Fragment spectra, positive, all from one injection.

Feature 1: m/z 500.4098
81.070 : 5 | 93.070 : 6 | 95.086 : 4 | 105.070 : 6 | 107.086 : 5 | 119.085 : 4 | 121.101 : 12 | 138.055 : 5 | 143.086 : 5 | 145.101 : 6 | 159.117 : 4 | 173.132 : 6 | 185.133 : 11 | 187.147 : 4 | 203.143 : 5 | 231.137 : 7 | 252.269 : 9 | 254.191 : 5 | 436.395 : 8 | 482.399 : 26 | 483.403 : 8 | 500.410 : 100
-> Ion formula C32H54NO3+; adduct and structure open. RT = 18.1 min

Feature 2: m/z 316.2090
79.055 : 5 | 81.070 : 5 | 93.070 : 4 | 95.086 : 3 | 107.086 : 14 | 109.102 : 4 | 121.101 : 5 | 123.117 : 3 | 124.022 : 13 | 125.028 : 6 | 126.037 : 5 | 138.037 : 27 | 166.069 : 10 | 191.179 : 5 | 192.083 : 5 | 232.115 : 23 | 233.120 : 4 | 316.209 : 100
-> Tentative composition C20H30NS+. RT = 18.1 min

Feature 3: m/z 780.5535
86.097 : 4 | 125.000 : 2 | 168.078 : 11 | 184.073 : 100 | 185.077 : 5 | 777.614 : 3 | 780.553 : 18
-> Fragments are those of a phosphatidylcholine. Mass fits PC 36:5, C44H78NO8P, as [M+H]+. RT = 18.2 min

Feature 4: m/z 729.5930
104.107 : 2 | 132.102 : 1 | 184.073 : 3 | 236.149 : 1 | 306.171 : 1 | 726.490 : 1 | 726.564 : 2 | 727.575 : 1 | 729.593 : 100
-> [M+H]+ of SM 36:2;O2, C41H81N2O6P (rule-based lipid annotation). RT = 18.2 min

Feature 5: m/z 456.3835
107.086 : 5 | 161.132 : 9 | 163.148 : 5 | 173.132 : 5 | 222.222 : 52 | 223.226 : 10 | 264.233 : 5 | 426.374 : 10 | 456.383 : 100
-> Level 4: C30H49NO2 | [M+H]+. RT = 18.8 min

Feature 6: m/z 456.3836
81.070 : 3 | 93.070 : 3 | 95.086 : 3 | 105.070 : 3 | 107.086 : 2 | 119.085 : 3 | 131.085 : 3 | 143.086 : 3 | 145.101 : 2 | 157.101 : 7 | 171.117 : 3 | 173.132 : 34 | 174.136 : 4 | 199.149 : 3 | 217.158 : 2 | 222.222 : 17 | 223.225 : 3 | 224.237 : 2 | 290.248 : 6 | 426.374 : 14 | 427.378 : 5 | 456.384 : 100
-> Best formula C30H49NO2 as [M+H]+; not identified further. RT = 19.2 min

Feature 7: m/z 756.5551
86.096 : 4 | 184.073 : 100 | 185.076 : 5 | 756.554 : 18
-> C42H79NO8P+; most likely C42H78NO8P as [M+H]+. No structure assigned. RT = 20.0 min

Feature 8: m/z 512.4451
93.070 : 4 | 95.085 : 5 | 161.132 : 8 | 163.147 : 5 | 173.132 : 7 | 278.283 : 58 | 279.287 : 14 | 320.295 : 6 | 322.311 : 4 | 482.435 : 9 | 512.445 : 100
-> Formula only (level 4): C34H57NO2, [M+H]+. RT = 21.5 min

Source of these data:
Organism: Dysidea (sponge)
This injection: method: C18 reversed phase, positive ESI, Bruker ImpactII Qq-TOF; extract: dichloromethane-methanol (1:1); material: frozen sponge tissue; setting: Solomon Islands
Study: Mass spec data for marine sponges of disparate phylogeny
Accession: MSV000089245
